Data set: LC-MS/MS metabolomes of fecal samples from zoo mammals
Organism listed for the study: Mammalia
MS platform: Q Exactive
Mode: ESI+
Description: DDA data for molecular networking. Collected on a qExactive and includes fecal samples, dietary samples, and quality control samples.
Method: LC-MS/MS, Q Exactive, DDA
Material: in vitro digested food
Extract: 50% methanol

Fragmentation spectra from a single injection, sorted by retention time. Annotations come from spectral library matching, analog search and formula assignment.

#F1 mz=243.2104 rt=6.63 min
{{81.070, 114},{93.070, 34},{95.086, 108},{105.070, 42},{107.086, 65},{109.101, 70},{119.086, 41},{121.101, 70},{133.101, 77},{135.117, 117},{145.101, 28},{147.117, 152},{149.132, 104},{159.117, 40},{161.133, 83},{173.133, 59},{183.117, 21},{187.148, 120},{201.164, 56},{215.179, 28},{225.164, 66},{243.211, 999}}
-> Composition C18H27+; not identified further. (p = 1.00).
Peak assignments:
  243.211 C18H27+ precursor
  215.179 C16H23+
  201.164 C15H21+
  187.148 C14H19+
  173.133 C13H17+
  161.133 C12H17+
  159.117 C12H15+
  149.132 C11H17+
  147.117 C11H15+
  145.101 C11H13+
  135.117 C10H15+
  133.101 C10H13+
  121.101 C9H13+
  119.086 C9H11+
  109.101 C8H13+
  107.086 C8H11+
  105.070 C8H9+
  95.086 C7H11+
  93.070 C7H9+
  81.070 C6H9+

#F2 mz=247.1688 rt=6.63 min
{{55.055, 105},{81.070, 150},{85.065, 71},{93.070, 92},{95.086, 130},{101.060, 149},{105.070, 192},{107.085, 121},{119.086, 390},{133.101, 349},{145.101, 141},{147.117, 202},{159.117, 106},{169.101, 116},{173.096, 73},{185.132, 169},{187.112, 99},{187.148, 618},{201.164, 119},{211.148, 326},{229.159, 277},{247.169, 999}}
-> Composition C16H23O2+; not identified further. (p = 1.00).
Peak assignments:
  247.169 C16H23O2+ precursor
  229.159 C16H21O+
  211.148 C16H19+
  201.164 C15H21+
  187.148 C14H19+
  187.112 C13H15O+
  185.132 C14H17+
  173.096 C12H13O+
  169.101 C13H13+
  159.117 C12H15+
  147.117 C11H15+
  145.101 C11H13+
  133.101 C10H13+
  119.086 C9H11+
  107.085 C8H11+
  105.070 C8H9+
  101.060 C5H9O2+
  95.086 C7H11+
  93.070 C7H9+
  85.065 C5H9O+
  81.070 C6H9+
  55.055 C4H7+

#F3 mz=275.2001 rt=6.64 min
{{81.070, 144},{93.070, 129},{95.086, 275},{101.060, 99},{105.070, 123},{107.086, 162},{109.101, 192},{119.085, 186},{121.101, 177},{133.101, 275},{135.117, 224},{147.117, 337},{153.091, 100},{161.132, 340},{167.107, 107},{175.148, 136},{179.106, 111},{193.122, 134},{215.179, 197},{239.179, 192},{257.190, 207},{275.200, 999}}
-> Composition C18H27O2+; not identified further. (p = 1.00).
Peak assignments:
  275.200 C18H27O2+ precursor
  257.190 C18H25O+
  239.179 C18H23+
  215.179 C16H23+
  193.122 C12H17O2+
  179.106 C11H15O2+
  175.148 C13H19+
  167.107 C10H15O2+
  161.132 C12H17+
  153.091 C9H13O2+
  147.117 C11H15+
  135.117 C10H15+
  133.101 C10H13+
  121.101 C9H13+
  119.085 C9H11+
  109.101 C8H13+
  107.086 C8H11+
  105.070 C8H9+
  101.060 C5H9O2+
  95.086 C7H11+
  93.070 C7H9+
  81.070 C6H9+

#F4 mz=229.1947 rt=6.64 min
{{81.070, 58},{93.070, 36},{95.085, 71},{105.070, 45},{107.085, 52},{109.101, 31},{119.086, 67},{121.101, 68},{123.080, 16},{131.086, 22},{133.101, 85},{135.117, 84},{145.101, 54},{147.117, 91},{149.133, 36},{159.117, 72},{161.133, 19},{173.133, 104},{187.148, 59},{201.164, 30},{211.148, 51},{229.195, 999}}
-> Composition C17H25+; not identified further. (p = 0.99).
Peak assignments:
  229.195 C17H25+ precursor
  201.164 C15H21+
  187.148 C14H19+
  173.133 C13H17+
  161.133 C12H17+
  159.117 C12H15+
  149.133 C11H17+
  147.117 C11H15+
  145.101 C11H13+
  135.117 C10H15+
  133.101 C10H13+
  131.086 C10H11+
  121.101 C9H13+
  119.086 C9H11+
  109.101 C8H13+
  107.085 C8H11+
  105.070 C8H9+
  95.085 C7H11+
  93.070 C7H9+
  81.070 C6H9+

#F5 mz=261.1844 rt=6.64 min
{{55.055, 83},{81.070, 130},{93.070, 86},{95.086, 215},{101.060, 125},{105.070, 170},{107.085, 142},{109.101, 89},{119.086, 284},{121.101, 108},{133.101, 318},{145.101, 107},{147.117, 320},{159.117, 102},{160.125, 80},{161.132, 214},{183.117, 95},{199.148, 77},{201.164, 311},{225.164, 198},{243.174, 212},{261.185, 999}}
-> Composition C17H25O2+; not identified further. (p = 1.00).
Peak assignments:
  261.185 C17H25O2+ precursor
  243.174 C17H23O+
  225.164 C17H21+
  201.164 C15H21+
  199.148 C15H19+
  183.117 C14H15+
  161.132 C12H17+
  160.125 C12H16+•
  159.117 C12H15+
  147.117 C11H15+
  145.101 C11H13+
  133.101 C10H13+
  121.101 C9H13+
  119.086 C9H11+
  109.101 C8H13+
  107.085 C8H11+
  105.070 C8H9+
  101.060 C5H9O2+
  95.086 C7H11+
  93.070 C7H9+
  81.070 C6H9+
  55.055 C4H7+

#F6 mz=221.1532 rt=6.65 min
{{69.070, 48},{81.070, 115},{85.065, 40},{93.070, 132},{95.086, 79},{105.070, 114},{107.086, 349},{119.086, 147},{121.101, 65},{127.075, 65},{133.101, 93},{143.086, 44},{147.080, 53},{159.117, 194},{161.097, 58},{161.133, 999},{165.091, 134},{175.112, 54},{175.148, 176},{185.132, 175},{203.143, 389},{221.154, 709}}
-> Composition C14H21O2+; not identified further. (p = 1.00).
Peak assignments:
  221.154 C14H21O2+ precursor
  203.143 C14H19O+
  185.132 C14H17+
  175.148 C13H19+
  175.112 C12H15O+
  165.091 C10H13O2+
  161.133 C12H17+
  161.097 C11H13O+
  159.117 C12H15+
  147.080 C10H11O+
  143.086 C11H11+
  133.101 C10H13+
  127.075 C7H11O2+
  121.101 C9H13+
  119.086 C9H11+
  107.086 C8H11+
  105.070 C8H9+
  95.086 C7H11+
  93.070 C7H9+
  85.065 C5H9O+
  81.070 C6H9+
  69.070 C5H9+

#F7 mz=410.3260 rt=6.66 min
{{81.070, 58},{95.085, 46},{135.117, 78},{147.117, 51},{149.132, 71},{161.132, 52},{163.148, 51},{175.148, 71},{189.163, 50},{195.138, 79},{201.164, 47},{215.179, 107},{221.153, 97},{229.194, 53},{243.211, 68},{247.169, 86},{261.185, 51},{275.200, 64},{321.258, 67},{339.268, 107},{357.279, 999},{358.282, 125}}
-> [M+NH4]+ of C24H40O4: ChenoDeoxyCholic acid, CC(CCC(=O)O)C1CCC2C3C(O)CC4CC(O)CCC4(C)C3CCC12C, or an isomer much like it. Likely class: Steroids and steroid derivatives. (p = 0.92).
Possible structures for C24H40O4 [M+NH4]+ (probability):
  Deoxycholic acid, CC(CCC(=O)O)C1CCC2C3CCC4CC(O)CCC4(C)C3CC(O)C12C, p=30%
  ChenoDeoxyCholic acid, CC(CCC(=O)O)C1CCC2C3C(O)CC4CC(O)CCC4(C)C3CCC12C, p=11%
  Hyodeoxycholic acid, CC(CCC(=O)O)C1CCC2C3CC(O)C4CC(O)CCC4(C)C3CCC12C, p=9%
  11beta,12beta-Dihydroxy-5beta-cholan-24-oic Acid, CC(CCC(=O)O)C1CCC2C3CCC4CCCCC4(C)C3C(O)C(O)C12C, p=5%
  CC(CCC(=O)O)C1CCC2C3CCC4CC(O)CCC4(C)C3C(O)CC12C, p=5%
  something else, p=40%
Peak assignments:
  357.279 C24H37O2+
  339.268 C24H35O+
  321.258 C24H33+
  221.153 C14H21O2+
  215.179 C16H23+
  201.164 C15H21+
  195.138 C12H19O2+
  189.163 C14H21+
  175.148 C13H19+
  163.148 C12H19+
  161.132 C12H17+
  149.132 C11H17+
  147.117 C11H15+
  135.117 C10H15+
  95.085 C7H11+
  81.070 C6H9+

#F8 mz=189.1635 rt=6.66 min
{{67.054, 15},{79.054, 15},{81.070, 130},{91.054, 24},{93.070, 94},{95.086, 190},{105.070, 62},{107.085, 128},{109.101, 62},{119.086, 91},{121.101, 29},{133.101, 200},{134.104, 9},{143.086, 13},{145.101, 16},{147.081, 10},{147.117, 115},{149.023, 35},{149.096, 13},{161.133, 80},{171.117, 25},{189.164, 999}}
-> Composition C14H21+; not identified further. (p = 1.00).
Peak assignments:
  189.164 C14H21+ precursor
  161.133 C12H17+
  147.117 C11H15+
  145.101 C11H13+
  133.101 C10H13+
  121.101 C9H13+
  119.086 C9H11+
  109.101 C8H13+
  107.085 C8H11+
  105.070 C8H9+
  95.086 C7H11+
  93.070 C7H9+
  91.054 C7H7+
  81.070 C6H9+
  79.054 C6H7+
  67.054 C5H7+

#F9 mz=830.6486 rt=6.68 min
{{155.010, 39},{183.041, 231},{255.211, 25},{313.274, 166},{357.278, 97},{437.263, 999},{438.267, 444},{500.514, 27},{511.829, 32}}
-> No confident match or formula.

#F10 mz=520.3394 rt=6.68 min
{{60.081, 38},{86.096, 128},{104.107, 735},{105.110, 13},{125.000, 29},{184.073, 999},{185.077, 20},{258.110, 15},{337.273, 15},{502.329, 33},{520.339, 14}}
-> Fragments are those of a lysophosphatidylcholine. Mass fits LPC 18:2, C26H50NO7P, as [M+H]+.
Peak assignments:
  520.339 C26H51NO7P+ precursor
  184.073 C5H15NO4P+
  104.107 C5H14NO+
  86.096 C5H12N+

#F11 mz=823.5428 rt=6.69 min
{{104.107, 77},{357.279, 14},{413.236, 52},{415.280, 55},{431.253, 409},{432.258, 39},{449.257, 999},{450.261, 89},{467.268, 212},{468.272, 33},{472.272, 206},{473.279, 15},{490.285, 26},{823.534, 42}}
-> No annotation.

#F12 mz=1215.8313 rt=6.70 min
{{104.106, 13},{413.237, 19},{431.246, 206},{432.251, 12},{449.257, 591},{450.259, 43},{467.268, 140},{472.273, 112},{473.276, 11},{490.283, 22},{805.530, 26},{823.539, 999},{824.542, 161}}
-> Not annotated.

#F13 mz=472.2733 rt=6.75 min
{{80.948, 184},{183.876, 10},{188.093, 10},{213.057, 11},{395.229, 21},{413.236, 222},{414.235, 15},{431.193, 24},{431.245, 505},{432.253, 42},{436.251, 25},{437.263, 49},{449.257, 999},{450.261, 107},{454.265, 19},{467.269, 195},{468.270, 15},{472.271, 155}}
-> No confident match or formula.

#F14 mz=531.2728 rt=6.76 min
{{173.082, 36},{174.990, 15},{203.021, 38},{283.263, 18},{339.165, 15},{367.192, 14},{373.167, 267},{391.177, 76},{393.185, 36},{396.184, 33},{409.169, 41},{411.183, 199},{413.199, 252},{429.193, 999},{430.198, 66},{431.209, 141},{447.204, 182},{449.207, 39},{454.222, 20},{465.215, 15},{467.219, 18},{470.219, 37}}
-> Unknown.

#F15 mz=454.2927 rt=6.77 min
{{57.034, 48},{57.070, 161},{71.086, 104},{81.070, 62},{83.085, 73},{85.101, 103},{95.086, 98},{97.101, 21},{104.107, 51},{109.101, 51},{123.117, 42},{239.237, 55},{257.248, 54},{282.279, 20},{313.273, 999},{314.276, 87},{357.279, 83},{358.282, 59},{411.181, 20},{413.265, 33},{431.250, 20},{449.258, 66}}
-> LPE 16:0, C21H44NO7P, [M+H]+; lysophosphatidylethanolamine by its class-specific fragments. Branching and the place of the chain on the backbone are not determined.
Peak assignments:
  313.273 C19H37O3+
  257.248 C16H33O2+
  239.237 C16H31O+
  123.117 C9H15+
  109.101 C8H13+
  95.086 C7H11+
  85.101 C6H13+
  83.085 C6H11+
  81.070 C6H9+
  71.086 C5H11+
  57.070 C4H9+
  57.034 C3H5O+

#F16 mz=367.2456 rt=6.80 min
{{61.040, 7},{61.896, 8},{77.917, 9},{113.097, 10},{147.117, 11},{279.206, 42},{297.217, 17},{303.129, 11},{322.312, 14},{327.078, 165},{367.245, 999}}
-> No annotation.

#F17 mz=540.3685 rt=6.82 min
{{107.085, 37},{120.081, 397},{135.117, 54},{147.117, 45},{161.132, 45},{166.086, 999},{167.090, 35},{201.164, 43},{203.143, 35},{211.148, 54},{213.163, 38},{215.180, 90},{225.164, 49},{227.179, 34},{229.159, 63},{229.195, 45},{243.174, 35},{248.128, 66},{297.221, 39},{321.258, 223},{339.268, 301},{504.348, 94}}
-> Phe-DCA, C33H49NO5, [M+H]+, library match (level 2). SMILES C1(C(C)CCC(=O)NC(Cc2ccccc2)C(=O)O)CCC2C3CCC4CC(O)CCC4(C)C3CC(O)C12C Ambiguous: Phe-HDCA (CC(CCC(=O)NC(Cc1ccccc1)C(=O)O)C1CCC2C3CC(O)C4CC(O)CCC4(C)C3CCC12C) fits too.
Peak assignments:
  504.348 C33H46NO3+
  339.268 C24H35O+
  321.258 C24H33+
  297.221 C21H29O+
  248.128 C14H18NO3+
  243.174 C17H23O+
  229.195 C17H25+
  229.159 C16H21O+
  227.179 C17H23+
  225.164 C17H21+
  215.180 C16H23+
  213.163 C16H21+
  211.148 C16H19+
  203.143 C14H19O+
  201.164 C15H21+
  166.086 C9H12NO2+
  161.132 C12H17+
  147.117 C11H15+
  135.117 C10H15+
  120.081 C8H10N+
  107.085 C8H11+

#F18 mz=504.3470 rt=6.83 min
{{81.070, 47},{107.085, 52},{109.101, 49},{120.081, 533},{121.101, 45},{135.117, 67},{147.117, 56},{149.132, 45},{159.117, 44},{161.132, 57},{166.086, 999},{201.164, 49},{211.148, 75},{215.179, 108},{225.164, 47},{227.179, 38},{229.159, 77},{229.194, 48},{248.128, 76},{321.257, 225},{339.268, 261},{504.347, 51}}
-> C33H49NO5, seen as [M+H-2H2O]+. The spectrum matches Phe-DCA, CC(CCC(=O)NC(Cc1ccccc1)C(=O)O)C1CCC2C3CCC4CC(O)CCC4(C)C3CC(O)C12C (MSI level 2). Could also be Phenylalanine conjugated chenodeoxycholic acid (CC(CCC(=O)NC(Cc1ccccc1)C(=O)O)C1CCC2C3C(O)CC4CC(O)CCC4(C)C3CCC12C).
Peak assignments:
  504.347 C33H46NO3+ precursor
  339.268 C24H35O+
  321.257 C24H33+
  248.128 C14H18NO3+
  229.194 C17H25+
  229.159 C16H21O+
  227.179 C17H23+
  225.164 C17H21+
  215.179 C16H23+
  211.148 C16H19+
  201.164 C15H21+
  166.086 C9H12NO2+
  161.132 C12H17+
  159.117 C12H15+
  149.132 C11H17+
  147.117 C11H15+
  135.117 C10H15+
  121.101 C9H13+
  120.081 C8H10N+
  109.101 C8H13+
  107.085 C8H11+
  81.070 C6H9+

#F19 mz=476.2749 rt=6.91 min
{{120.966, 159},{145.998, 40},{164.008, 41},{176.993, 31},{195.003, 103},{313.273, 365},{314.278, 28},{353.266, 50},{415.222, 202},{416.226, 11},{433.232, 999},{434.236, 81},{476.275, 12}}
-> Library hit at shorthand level: LPE 16:0 | C21H44NO7P | [M+Na]+.
Peak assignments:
  476.275 C21H44NNaO7P+ precursor
  433.232 C19H39NaO7P+
  415.222 C19H37NaO6P+
  353.266 C19H38NaO4+
  313.273 C19H37O3+
  195.003 C3H9NaO6P+
  176.993 C3H7NaO5P+
  164.008 C2H8NNaO4P+
  145.998 C2H6NNaO3P+

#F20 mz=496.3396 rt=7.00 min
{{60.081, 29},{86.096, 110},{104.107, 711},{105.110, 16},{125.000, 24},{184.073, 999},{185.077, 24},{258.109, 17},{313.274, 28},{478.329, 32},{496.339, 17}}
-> Level 3: LPC 16:0 | C24H50NO7P | [M+H]+. Branching and the place of the chain on the backbone are not determined.
Peak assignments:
  496.339 C24H51NO7P+ precursor
  184.073 C5H15NO4P+
  104.107 C5H14NO+
  86.096 C5H12N+

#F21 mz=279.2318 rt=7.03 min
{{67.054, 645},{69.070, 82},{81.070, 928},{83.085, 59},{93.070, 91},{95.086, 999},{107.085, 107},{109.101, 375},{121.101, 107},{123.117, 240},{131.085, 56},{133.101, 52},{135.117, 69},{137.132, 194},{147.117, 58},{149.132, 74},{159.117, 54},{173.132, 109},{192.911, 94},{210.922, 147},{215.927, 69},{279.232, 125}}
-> Composition C18H31O2+; not identified further. Likely class: Fatty Acyls. Possibly formed in the source. (p = 1.00).
Peak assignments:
  279.232 C18H31O2+ precursor
  149.132 C11H17+
  147.117 C11H15+
  137.132 C10H17+
  135.117 C10H15+
  133.101 C10H13+
  131.085 C10H11+
  123.117 C9H15+
  121.101 C9H13+
  109.101 C8H13+
  107.085 C8H11+
  95.086 C7H11+
  93.070 C7H9+
  83.085 C6H11+
  81.070 C6H9+
  69.070 C5H9+
  67.054 C5H7+

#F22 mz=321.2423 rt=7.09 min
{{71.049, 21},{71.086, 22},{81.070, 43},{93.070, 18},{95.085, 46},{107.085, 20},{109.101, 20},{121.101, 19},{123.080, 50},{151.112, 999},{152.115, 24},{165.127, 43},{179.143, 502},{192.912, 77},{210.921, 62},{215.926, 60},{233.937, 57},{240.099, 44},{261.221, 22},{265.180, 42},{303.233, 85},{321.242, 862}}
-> Composition C20H33O3+; not identified further. (p = 1.00).
Peak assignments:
  321.242 C20H33O3+ precursor
  303.233 C20H31O2+
  265.180 C16H25O3+
  179.143 C12H19O+
  165.127 C11H17O+
  151.112 C10H15O+
  123.080 C8H11O+
  95.085 C7H11+
  81.070 C6H9+

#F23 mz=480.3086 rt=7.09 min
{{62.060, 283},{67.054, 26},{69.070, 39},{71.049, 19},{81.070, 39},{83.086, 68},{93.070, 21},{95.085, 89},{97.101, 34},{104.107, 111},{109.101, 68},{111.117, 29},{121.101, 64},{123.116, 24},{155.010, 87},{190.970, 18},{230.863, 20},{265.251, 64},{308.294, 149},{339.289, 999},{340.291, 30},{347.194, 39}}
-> lysophosphatidylethanolamine; LPE 18:1; C23H46NO7P; [M+H]+.
Peak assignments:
  339.289 C21H39O3+
  308.294 C20H38NO+
  155.010 C3H8O5P+
  121.101 C9H13+
  109.101 C8H13+
  95.085 C7H11+
  83.086 C6H11+
  62.060 C2H8NO+

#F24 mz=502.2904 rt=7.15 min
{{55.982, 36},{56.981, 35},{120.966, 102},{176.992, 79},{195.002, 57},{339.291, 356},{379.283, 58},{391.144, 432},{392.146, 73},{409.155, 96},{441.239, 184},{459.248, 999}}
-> Likely formula C23H46NO7P ([M+Na]+, ion C23H46NNaO7P+). Likely class: Glycerophospholipids. (p = 0.96).
Peak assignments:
  459.248 C21H41NaO7P+
  441.239 C21H39NaO6P+
  379.283 C21H40NaO4+
  195.002 C3H9NaO6P+
  176.992 C3H7NaO5P+

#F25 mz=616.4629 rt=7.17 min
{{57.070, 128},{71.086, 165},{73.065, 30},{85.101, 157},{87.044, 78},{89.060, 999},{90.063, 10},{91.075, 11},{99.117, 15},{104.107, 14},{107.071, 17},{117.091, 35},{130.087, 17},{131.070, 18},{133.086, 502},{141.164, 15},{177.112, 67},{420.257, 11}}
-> Likely formula C30H62O11 ([M+NH4]+, ion C30H66NO11+). Likely class: Organooxygen compounds. (p = 0.99).
Possible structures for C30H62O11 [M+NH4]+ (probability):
  CCCCCCCCCCOCCOCCOCCOCCOCCOCCOCCOCCOCCOCCO, p=46%
  something else, p=54%
Peak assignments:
  177.112 C8H17O4+
  133.086 C6H13O3+
  89.060 C4H9O2+
  87.044 C4H7O2+
  85.101 C6H13+
  71.086 C5H11+
  57.070 C4H9+
